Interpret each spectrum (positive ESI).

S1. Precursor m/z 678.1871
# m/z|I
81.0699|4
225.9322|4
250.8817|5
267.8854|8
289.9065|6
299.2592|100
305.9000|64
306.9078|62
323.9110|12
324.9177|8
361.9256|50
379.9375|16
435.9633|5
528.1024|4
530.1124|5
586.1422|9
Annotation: No confident match or formula. Retention 8.3 min.

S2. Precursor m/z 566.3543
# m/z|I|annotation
84.0442|10|C4H6NO+
96.0442|38|C5H6NO+
126.0548|75|C6H8NO2+
144.0656|100|C6H10NO3+
308.2594|5|
320.2590|23|
368.2802|35|C21H38NO4+
386.2914|30|
Annotation: Ion C27H52NO11+, likely [M+H]+ of C27H51NO11; structure open. Retention 8.9 min.

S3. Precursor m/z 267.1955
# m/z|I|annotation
55.0545|12|C4H7+
57.0337|7|C3H5O+
67.0544|21|C5H7+
69.0337|100|C4H5O+
69.0701|10|C5H9+
79.0545|19|C6H7+
81.0702|31|C6H9+
83.0494|5|C5H7O+
83.0858|7|C6H11+
91.0547|17|C7H7+
93.0703|18|C7H9+
95.0860|27|C7H11+
97.0653|11|C6H9O+
105.0704|14|C8H9+
107.0861|14|C8H11+
109.0653|9|C7H9O+
109.1018|9|C8H13+
119.0863|12|C9H11+
121.1017|10|C9H13+
123.0809|20|C8H11O+
124.0878|6|
133.1021|7|
135.1177|5|
137.0973|5|
147.1178|23|
163.1131|6|
165.1286|6|
Annotation: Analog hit: FA 18:3;O2 | [M+H-H2O]+ | delta -26.0157 | -C2H2. (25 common, 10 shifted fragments) Ion formula C16H27O3+. The formula is firmer than the structure. Retention 8.7 min.

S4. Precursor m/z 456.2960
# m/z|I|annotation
70.0649|7|C4H8N+
98.0962|16|C6H12N+
99.0804|9|C6H11O+
100.0755|100|C5H10NO+
116.1066|6|C6H14NO+
140.1073|9|C8H14NO+
158.1176|16|C8H16NO2+
176.1618|5|
210.8566|5|
235.1692|10|C15H23O2+
332.2593|22|C21H34NO2+
333.2394|5|
350.2694|19|C21H36NO3+
351.2520|9|C21H35O4+
392.2789|10|C23H38NO4+ loss of CH2O2 + H2O
410.2932|7|
Annotation: Tentative composition C24H42NO7+. Retention 8.3 min.

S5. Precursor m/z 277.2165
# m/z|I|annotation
57.0337|25|C3H5O+
67.0545|45|C5H7+
69.0701|14|C5H9+
79.0546|64|C6H7+
81.0702|72|C6H9+
83.0858|11|C6H11+
91.0547|32|C7H7+
93.0703|100|C7H9+
95.0860|67|C7H11+
99.0810|9|C6H11O+
105.0705|27|C8H9+
107.0861|68|C8H11+
109.0655|10|C7H9O+
109.1018|25|C8H13+
117.0706|9|C9H9+
119.0863|27|C9H11+
121.1019|70|C9H13+
131.0865|14|
133.1021|19|
135.1178|73|
145.1023|16|
147.1177|14|
149.1335|29|
159.1179|10|
161.1336|8|
187.1496|19|
205.1604|8|
277.2193|19|
Annotation: The ion is C18H29O2+. Retention 8.4 min.

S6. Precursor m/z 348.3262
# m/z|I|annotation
91.0540|100|C7H7+
136.0618|8|
256.2639|32|C16H34NO+ loss of C7H8
348.3268|40|C23H42NO+ (precursor)
Annotation: The ion is C23H42NO+. Likely class: Benzene and substituted derivatives. Retention 8.1 min.

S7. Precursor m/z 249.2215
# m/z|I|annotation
55.0541|21|C4H7+
57.0698|19|C4H9+
67.0541|50|C5H7+
69.0697|18|C5H9+
79.0540|22|C6H7+
81.0697|85|C6H9+
83.0489|5|C5H7O+
83.0854|8|C6H11+
85.0647|5|C5H9O+
91.0541|16|C7H7+
93.0698|31|C7H9+
95.0854|100|C7H11+
97.0647|7|C6H9O+
105.0698|23|C8H9+
107.0854|26|C8H11+
109.1011|55|C8H13+
119.0855|21|C9H11+
121.1012|17|C9H13+
123.1168|16|C9H15+
133.1012|20|C10H13+
135.1169|12|C10H15+
137.1328|5|C10H17+
147.1170|19|C11H15+
149.1325|10|C11H17+
161.1326|14|C12H17+ loss of C5H12O
175.1483|7|C13H19+ loss of C4H10O
231.2113|10|
249.2216|8|C17H29O+ (precursor)
Annotation: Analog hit: FA 18:2 | [M+H-H2O]+ | delta -14.0157 | -CH2. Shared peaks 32, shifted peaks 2. Ion formula C17H29O+. Retention 8.9 min.

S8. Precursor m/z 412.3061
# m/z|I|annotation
67.0539|5|C5H7+
72.0804|24|C4H10N+
81.0695|8|C6H9+
93.0693|5|C7H9+
95.0850|10|C7H11+
107.0854|4|C8H11+
121.1009|7|C9H13+
142.1223|6|C8H16NO+
294.2430|6|C18H32NO2+
348.2895|28|C22H38NO2+ loss of CH2O2 + H2O
366.3000|100|C22H40NO3+ loss of CH2O2
412.3059|26|C23H42NO5+ (precursor)
Annotation: Ion C23H42NO5+, likely [M+H]+ of C23H41NO5; structure open. Retention 8.1 min.

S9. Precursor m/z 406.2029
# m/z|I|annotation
84.0087|5|
94.0650|7|C6H8N+
119.0604|11|C7H7N2+
195.0920|12|C13H11N2+
212.1186|100|C13H14N3+
406.2065|9|C26H24N5+ (precursor)
Annotation: The ion is C26H24N5+. Likely class: Benzene and substituted derivatives. Retention 8.1 min.

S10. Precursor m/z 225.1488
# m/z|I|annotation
55.0177|2|C3H3O+
55.0540|15|C4H7+
57.0696|7|C4H9+
61.0393|2|
67.0539|20|C5H7+
69.0695|10|C5H9+
71.0487|4|C4H7O+
79.0539|2|C6H7+
81.0695|12|C6H9+
83.0124|9|C4H3O2+
83.0852|6|C6H11+
84.0440|6|
85.0647|2|C5H9O+
86.0596|5|
91.0540|3|C7H7+
93.0695|3|C7H9+
95.0488|8|C6H7O+
95.0852|15|C7H11+
99.0436|6|C5H7O2+
100.1117|2|
101.0233|3|C4H5O3+
105.0695|2|C8H9+
107.0853|2|C8H11+
109.0647|2|C7H9O+
109.1009|15|C8H13+
127.0390|4|C6H7O3+ loss of C7H14
140.0465|13|C7H8O3+•
225.1487|100|C13H21O3+ (precursor)
Annotation: Ion C13H21O3+, likely [M+H]+ of C13H20O3; structure open. Likely class: Pyrans. Retention 8.8 min.

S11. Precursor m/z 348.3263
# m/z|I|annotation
91.0538|100|C7H7+
240.2681|12|C16H34N+
256.2633|26|C16H34NO+ loss of C7H8
348.3261|47|C23H42NO+ (precursor)
Annotation: The ion is C23H42NO+. Retention 8.8 min.

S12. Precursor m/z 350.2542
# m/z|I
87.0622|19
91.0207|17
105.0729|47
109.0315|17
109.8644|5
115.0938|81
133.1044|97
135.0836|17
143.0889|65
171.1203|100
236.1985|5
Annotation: Unknown. Retention 8.8 min.

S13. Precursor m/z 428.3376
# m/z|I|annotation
86.0959|19|C5H12N+
95.0854|9|C7H11+
100.0750|6|C5H10NO+
296.2583|5|C18H34NO2+
364.3209|30|C23H42NO2+ loss of CH2O2 + H2O
382.3313|100|C23H44NO3+ loss of CH2O2
410.3304|4|
428.3375|37|C24H46NO5+ (precursor)
Annotation: Ion C24H46NO5+, likely [M+H]+ of C24H45NO5; structure open. Retention 8.7 min.
Structure candidates for C24H45NO5 [M+H]+, most likely first: 0.16 CCC(C)C(NC(=O)CCCCCCCCCCCCCCCCC(=O)O)C(=O)O (in silico) | 0.04 CC(C)CC(NC(=O)CCCCCCCCCCCCCCCCC(=O)O)C(=O)O (in silico) | 0.80 other

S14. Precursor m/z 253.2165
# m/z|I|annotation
55.0177|4|C3H3O+
55.0541|48|C4H7+
57.0698|100|C4H9+
67.0541|53|C5H7+
69.0697|48|C5H9+
79.0540|19|C6H7+
81.0697|62|C6H9+
83.0854|20|C6H11+
85.0647|4|C5H9O+
85.1011|13|C6H13+
91.0541|16|C7H7+
93.0698|22|C7H9+
95.0854|66|C7H11+
97.0646|5|C6H9O+
97.1011|12|C7H13+
98.9842|5|
105.0698|12|C8H9+
107.0854|14|C8H11+
109.1011|37|C8H13+
111.0806|6|C7H11O+
119.0855|12|C9H11+
121.1012|9|C9H13+
123.1168|10|C9H15+
133.1011|9|C10H13+
135.1169|5|C10H15+
137.0964|5|C9H13O+
147.1167|7|
217.1950|4|C16H25+ loss of 2 H2O
Annotation: The ion is C16H29O2+. Likely class: Fatty Acyls. Retention 8.8 min.

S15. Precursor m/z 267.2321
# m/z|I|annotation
55.0541|97|C4H7+
57.0698|22|C4H9+
67.0541|26|C5H7+
69.0697|100|C5H9+
79.0541|9|C6H7+
81.0697|42|C6H9+
83.0854|53|C6H11+
91.0540|7|C7H7+
93.0697|15|C7H9+
95.0854|53|C7H11+
97.0647|8|C6H9O+
97.1011|37|C7H13+
105.0698|10|C8H9+
107.0854|11|C8H11+
109.1011|30|C8H13+
111.0804|4|C7H11O+
111.1167|12|C8H15+
119.0856|12|C9H11+
121.1012|10|C9H13+
123.0799|4|C8H11O+
123.1169|10|C9H15+
133.1012|12|C10H13+
135.1169|10|C10H15+
147.1169|9|
149.1327|7|C11H17+
161.1326|10|
175.1486|8|
Annotation: The ion is C17H31O2+. Likely class: Fatty Acyls. Retention 8.9 min.

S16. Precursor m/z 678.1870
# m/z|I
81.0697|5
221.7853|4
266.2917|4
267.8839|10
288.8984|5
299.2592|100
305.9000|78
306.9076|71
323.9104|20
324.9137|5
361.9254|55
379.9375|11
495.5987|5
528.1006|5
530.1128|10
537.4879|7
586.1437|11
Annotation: No confident match or formula. Retention 8.4 min.

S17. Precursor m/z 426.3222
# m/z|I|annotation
67.0542|4|C5H7+
81.0698|6|C6H9+
86.0964|19|C5H12N+
93.0697|4|C7H9+
95.0855|7|C7H11+
121.1012|4|C9H13+
135.1169|4|C10H15+
294.2430|5|C18H32NO2+
362.3047|26|C23H40NO2+ loss of CH2O2 + H2O
380.3157|100|C23H42NO3+ loss of CH2O2
426.3211|34|C24H44NO5+ (precursor)
Annotation: Ion C24H44NO5+, likely [M+H]+ of C24H43NO5; structure open. Retention 8.4 min.

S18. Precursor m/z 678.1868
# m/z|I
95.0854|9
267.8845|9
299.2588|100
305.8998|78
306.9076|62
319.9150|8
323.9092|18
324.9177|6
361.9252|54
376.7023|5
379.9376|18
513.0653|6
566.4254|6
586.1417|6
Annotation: Unknown. Retention 8.1 min.

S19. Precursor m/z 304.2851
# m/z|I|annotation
58.0650|32|C3H8N+
60.0442|8|C2H6NO+
71.0853|9|C5H11+
74.0598|48|C3H8NO+
86.0598|9|C4H8NO+
88.0755|79|C4H10NO+
104.0701|4|C4H10NO2+
118.0861|28|C5H12NO2+
122.0811|37|C4H12NO3+
256.2638|100|C16H34NO+ loss of CH4O2
304.2855|96|C17H38NO3+ (precursor)
Annotation: The ion is C17H38NO3+. Retention 8.8 min.

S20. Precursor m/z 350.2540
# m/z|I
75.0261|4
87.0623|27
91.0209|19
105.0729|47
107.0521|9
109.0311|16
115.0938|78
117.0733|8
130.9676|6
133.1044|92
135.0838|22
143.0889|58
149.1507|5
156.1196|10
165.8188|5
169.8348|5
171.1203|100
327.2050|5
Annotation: Unassigned. Retention 8.9 min.

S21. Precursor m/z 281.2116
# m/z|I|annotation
57.0333|53|C3H5O+
57.0697|6|C4H9+
67.0540|68|C5H7+
69.0696|27|C5H9+
79.0540|38|C6H7+
81.0696|73|C6H9+
83.0489|12|C5H7O+
83.0854|9|C6H11+
91.0540|14|C7H7+
93.0697|51|C7H9+
95.0853|100|C7H11+
97.0646|11|C6H9O+
97.1010|13|C7H13+
105.0697|14|C8H9+
107.0853|36|C8H11+
109.1010|28|C8H13+
119.0854|14|C9H11+
121.1011|58|C9H13+
123.0803|49|C8H11O+
123.1167|14|C9H15+
133.1010|14|C10H13+
135.1167|19|C10H15+
139.1118|16|C9H15O+
147.1169|12|C11H15+
149.1321|7|C11H17+
189.1636|9|
207.1743|9|
263.2012|12|C17H27O2+ loss of H2O
Annotation: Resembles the [M+H-H2O]+ spectrum of FA 18:2;O (m/z 279.2319); the precursor differs by +O -CH2. (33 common, 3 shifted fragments) Ion formula C17H29O3+. Treat the relationship as a lead only. Retention 8.7 min.

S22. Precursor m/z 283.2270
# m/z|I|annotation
57.0697|9|C4H9+
67.0540|63|C5H7+
69.0696|41|C5H9+
71.0489|6|C4H7O+
79.0540|35|C6H7+
81.0696|100|C6H9+
83.0490|8|C5H7O+
83.0853|12|C6H11+
91.0540|10|C7H7+
93.0697|42|C7H9+
95.0853|75|C7H11+
97.0646|12|C6H9O+
97.1010|18|C7H13+
105.0697|7|C8H9+
107.0854|24|C8H11+
109.1010|46|C8H13+
119.0855|6|C9H11+
121.1011|41|C9H13+
123.1167|19|C9H15+
131.0857|8|C10H11+
133.1011|10|C10H13+
135.1167|12|C10H15+
139.1118|17|C9H15O+
145.1010|7|C11H13+
147.1170|6|C11H15+
149.1326|8|C11H17+
247.2056|8|C17H27O+ loss of 2 H2O
265.2164|11|C17H29O2+ loss of H2O
Annotation: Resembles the [M+H]+ spectrum of FA 18:2;O (m/z 297.2424); the precursor differs by -CH2. (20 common, 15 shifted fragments) That gives C17H30O3 ([M+H]+). Likely change: one CH2 fewer (demethylated form or lower homolog). The link is tentative. Retention 8.4 min.

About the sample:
Organism or sample type: Amycolatopsis japonicum
Mass spectrometer: Orbitrap ID-X
Preparation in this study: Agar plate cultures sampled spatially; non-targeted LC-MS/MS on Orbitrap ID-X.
Setting: agar plate
Genotype: EDDS gene deletion mutant
Title: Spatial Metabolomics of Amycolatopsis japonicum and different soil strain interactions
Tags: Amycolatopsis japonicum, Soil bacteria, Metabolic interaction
